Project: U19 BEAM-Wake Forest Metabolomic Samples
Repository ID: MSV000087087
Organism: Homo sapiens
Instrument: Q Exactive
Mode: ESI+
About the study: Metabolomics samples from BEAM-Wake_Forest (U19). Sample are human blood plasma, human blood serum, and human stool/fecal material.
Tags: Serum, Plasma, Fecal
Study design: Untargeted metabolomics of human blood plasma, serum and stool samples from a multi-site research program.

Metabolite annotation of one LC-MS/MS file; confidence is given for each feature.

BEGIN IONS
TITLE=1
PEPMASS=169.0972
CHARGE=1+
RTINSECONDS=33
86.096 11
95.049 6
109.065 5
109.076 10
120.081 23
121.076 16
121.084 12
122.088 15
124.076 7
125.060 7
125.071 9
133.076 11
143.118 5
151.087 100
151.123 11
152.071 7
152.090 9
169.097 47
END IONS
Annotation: Ion formula C8H13N2O2+; adduct and structure open. Estimated probability 1.00.
Peak assignments: 169.097: precursor; 152.071: C8H10NO2+; 151.087: C8H11N2O+; 133.076: C8H9N2+; 125.071: C6H9N2O+; 125.060: C7H9O2+; 124.076: C7H10NO+; 121.076: C7H9N2+; 109.076: C6H9N2+; 109.065: C7H9O+; 95.049: C6H7O+; 86.096: C5H12N+

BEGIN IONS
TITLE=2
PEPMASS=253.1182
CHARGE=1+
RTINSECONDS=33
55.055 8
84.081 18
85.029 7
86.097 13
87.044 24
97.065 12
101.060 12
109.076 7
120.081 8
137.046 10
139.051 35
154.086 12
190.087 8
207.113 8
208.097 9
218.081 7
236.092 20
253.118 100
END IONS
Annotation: Ion formula C12H17N2O4+; adduct and structure open. Estimated probability 0.99.
Peak assignments: 253.118: precursor; 236.092: C12H14NO4+; 218.081: C12H12NO3+; 208.097: C11H14NO3+; 207.113: C11H15N2O2+; 190.087: C11H12NO2+; 154.086: C8H12NO2+; 139.051: C6H7N2O2+; 120.081: C8H10N+; 109.076: C6H9N2+; 101.060: C5H9O2+; 97.065: C6H9O+; 87.044: C4H7O2+; 86.097: C5H12N+; 85.029: C4H5O2+; 84.081: C5H10N+; 55.055: C4H7+

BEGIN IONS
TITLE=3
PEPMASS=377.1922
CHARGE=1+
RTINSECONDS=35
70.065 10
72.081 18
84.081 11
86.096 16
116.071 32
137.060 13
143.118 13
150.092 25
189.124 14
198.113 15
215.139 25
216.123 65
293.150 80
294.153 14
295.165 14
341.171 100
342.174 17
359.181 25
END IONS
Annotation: Likely formula C16H28N2O8 ([M+H]+, ion C16H29N2O8+). Estimated probability 0.88.
Peak assignments: 359.181: C16H27N2O7+; 341.171: C16H25N2O6+; 295.165: C15H23N2O4+; 293.150: C15H21N2O4+; 216.123: C10H18NO4+; 215.139: C10H19N2O3+; 198.113: C10H16NO3+; 189.124: C8H17N2O3+; 150.092: C9H12NO+; 143.118: C7H15N2O+; 137.060: C8H9O2+; 116.071: C5H10NO2+; 86.096: C5H12N+; 84.081: C5H10N+; 72.081: C4H10N+; 70.065: C4H8N+
Chance of each structure for C16H28N2O8 [M+H]+: CC(C)C(NCC(=O)C(O)C(O)C(O)CO)C(=O)N1CCCC1C(=O)O (in silico) (9%); CC(C)C(NCC1(O)OC(CO)C(O)C1O)C(=O)N1CCCC1C(=O)O (in silico) (5%); not listed (86%)

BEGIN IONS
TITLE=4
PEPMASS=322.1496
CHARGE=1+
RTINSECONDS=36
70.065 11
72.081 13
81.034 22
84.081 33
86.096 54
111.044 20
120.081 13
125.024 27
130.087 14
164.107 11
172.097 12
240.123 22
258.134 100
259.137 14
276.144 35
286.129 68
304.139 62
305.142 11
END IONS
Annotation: Likely formula C13H23NO8 ([M+H]+, ion C13H24NO8+). Estimated probability 0.98.
Peak assignments: 304.139: C13H22NO7+; 286.129: C13H20NO6+; 276.144: C12H22NO6+; 258.134: C12H20NO5+; 240.123: C12H18NO4+; 172.097: C8H14NO3+; 164.107: C10H14NO+; 130.087: C6H12NO2+; 125.024: C6H5O3+; 120.081: C8H10N+; 111.044: C6H7O2+; 86.096: C5H12N+; 84.081: C5H10N+; 81.034: C5H5O+; 72.081: C4H10N+; 70.065: C4H8N+

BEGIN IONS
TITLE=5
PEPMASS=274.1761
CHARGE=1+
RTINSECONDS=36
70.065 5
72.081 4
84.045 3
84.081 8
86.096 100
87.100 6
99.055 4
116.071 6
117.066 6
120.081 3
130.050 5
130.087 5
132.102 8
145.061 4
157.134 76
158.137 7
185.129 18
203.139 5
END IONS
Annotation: Likely formula C12H23N3O4 ([M+H]+, ion C12H24N3O4+). Estimated probability 0.95.
Peak assignments: 203.139: C9H19N2O3+; 185.129: C9H17N2O2+; 157.134: C8H17N2O+; 145.061: C5H9N2O3+; 132.102: C6H14NO2+; 130.087: C6H12NO2+; 130.050: C5H8NO3+; 117.066: C4H9N2O2+; 116.071: C5H10NO2+; 86.096: C5H12N+; 84.081: C5H10N+; 72.081: C4H10N+; 70.065: C4H8N+
Chance of each structure for C12H23N3O4 [M+H]+: Ile-Ala-Ala, CCC(C)C(N)C(=O)NC(C)C(=O)NC(C)C(=O)O (15%); Leu-Ala-Ala, CC(C)CC(N)C(=O)NC(C)C(=O)NC(C)C(=O)O (11%); not listed (74%)

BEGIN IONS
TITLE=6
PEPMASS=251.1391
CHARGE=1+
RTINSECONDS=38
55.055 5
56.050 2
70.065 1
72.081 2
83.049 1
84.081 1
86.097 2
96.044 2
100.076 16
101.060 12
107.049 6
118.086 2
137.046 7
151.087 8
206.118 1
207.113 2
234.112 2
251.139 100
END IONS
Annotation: Ion formula C13H19N2O3+; adduct and structure open. Estimated probability 0.97.
Peak assignments: 251.139: precursor; 234.112: C13H16NO3+; 207.113: C11H15N2O2+; 206.118: C12H16NO2+; 151.087: C8H11N2O+; 118.086: C5H12NO2+; 107.049: C7H7O+; 101.060: C5H9O2+; 100.076: C5H10NO+; 96.044: C5H6NO+; 86.097: C5H12N+; 84.081: C5H10N+; 83.049: C5H7O+; 72.081: C4H10N+; 70.065: C4H8N+; 56.050: C3H6N+; 55.055: C4H7+

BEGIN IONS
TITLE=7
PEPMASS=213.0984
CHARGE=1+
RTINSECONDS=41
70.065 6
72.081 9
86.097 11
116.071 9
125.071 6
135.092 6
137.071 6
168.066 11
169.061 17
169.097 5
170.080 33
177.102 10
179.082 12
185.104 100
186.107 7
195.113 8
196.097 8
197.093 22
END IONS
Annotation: Likely formula C8H12N4O3 ([M+H]+, ion C8H13N4O3+). Estimated probability 0.91.
Peak assignments: 185.104: C7H13N4O2+; 170.080: C6H10N4O2+•; 169.061: C7H9N2O3+; 137.071: C7H9N2O+; 125.071: C6H9N2O+; 116.071: C5H10NO2+; 86.097: C5H12N+; 72.081: C4H10N+; 70.065: C4H8N+
Chance of each structure for C8H12N4O3 [M+H]+: CN(C=O)c1c(N)n(C)c(=O)n(C)c1=O (48%); not listed (52%)

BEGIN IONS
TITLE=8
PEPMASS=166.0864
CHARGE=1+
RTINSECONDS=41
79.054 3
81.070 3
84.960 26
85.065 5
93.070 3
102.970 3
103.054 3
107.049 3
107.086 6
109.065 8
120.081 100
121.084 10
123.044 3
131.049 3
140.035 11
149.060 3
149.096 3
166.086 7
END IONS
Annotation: C9H11NO2, [M+H]+: Phenylalanine or an isomer (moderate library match). c1cccc(CC(N)C(=O)O)c1.
Peak assignments: 166.086: precursor; 149.060: C9H9O2+; 131.049: C9H7O+; 120.081: C8H10N+; 107.049: C7H7O+; 103.054: C8H7+; 93.070: C7H9+; 79.054: C6H7+

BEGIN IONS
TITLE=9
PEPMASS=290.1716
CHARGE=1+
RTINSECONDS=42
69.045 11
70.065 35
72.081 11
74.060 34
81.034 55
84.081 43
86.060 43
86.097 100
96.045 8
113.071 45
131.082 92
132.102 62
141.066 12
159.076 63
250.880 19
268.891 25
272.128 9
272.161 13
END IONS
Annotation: Likely formula C12H23N3O5 ([M+H]+, ion C12H24N3O5+). Likely class: Carboxylic acids and derivatives. Estimated probability 0.96.
Peak assignments: 272.161: C12H22N3O4+; 159.076: C6H11N2O3+; 141.066: C6H9N2O2+; 132.102: C6H14NO2+; 131.082: C5H11N2O2+; 113.071: C5H9N2O+; 96.045: C5H6NO+; 86.097: C5H12N+; 86.060: C4H8NO+; 84.081: C5H10N+; 81.034: C5H5O+; 74.060: C3H8NO+; 72.081: C4H10N+; 70.065: C4H8N+; 69.045: C3H5N2+
Chance of each structure for C12H23N3O5 [M+H]+: Gly-Thr-Leu, CC(C)CC(NC(=O)C(NC(=O)CN)C(C)O)C(=O)O (14%); Gly-Thr-Ile, CCC(C)C(NC(=O)C(NC(=O)CN)C(C)O)C(=O)O (3%); not listed (83%)

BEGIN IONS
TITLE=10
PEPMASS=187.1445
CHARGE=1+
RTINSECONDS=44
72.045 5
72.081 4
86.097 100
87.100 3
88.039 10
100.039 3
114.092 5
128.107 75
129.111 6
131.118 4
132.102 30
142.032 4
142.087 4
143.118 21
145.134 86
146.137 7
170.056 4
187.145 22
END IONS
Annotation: [M+H]+ of C9H18N2O2. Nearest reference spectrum N-(5-acetamidopentyl)acetamide, CC(=O)NCCCCCNC(C)=O; the fit is partial, so an isomer is as likely.
Peak assignments: 187.145: precursor; 145.134: C7H17N2O+; 131.118: C6H15N2O+; 128.107: C7H14NO+; 114.092: C6H12NO+; 86.097: C5H12N+; 72.081: C4H10N+; 72.045: C3H6NO+

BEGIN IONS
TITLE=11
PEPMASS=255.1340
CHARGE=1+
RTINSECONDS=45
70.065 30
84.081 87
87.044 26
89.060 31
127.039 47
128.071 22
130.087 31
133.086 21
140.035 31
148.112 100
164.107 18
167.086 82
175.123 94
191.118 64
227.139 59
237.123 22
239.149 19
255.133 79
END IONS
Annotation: Likely formula C12H18N2O4 ([M+H]+, ion C12H19N2O4+). Likely class: Carboxylic acids and derivatives. Estimated probability 0.76.
Peak assignments: 255.133: precursor; 237.123: C12H17N2O3+; 227.139: C11H19N2O3+; 191.118: C11H15N2O+; 175.123: C11H15N2+; 164.107: C10H14NO+; 148.112: C10H14N+; 140.035: C6H6NO3+; 133.086: C6H13O3+; 130.087: C6H12NO2+; 128.071: C6H10NO2+; 127.039: C6H7O3+; 89.060: C4H9O2+; 87.044: C4H7O2+; 84.081: C5H10N+; 70.065: C4H8N+

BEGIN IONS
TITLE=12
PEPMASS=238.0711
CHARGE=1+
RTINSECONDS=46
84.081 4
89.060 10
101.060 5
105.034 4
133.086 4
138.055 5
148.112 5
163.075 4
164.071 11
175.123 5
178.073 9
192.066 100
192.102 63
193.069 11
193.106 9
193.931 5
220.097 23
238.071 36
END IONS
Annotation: Likely formula C11H11NO5 ([M+H]+, ion C11H12NO5+). Estimated probability 0.92.
Peak assignments: 238.071: precursor; 192.066: C10H10NO3+; 164.071: C9H10NO2+; 138.055: C7H8NO2+; 101.060: C5H9O2+
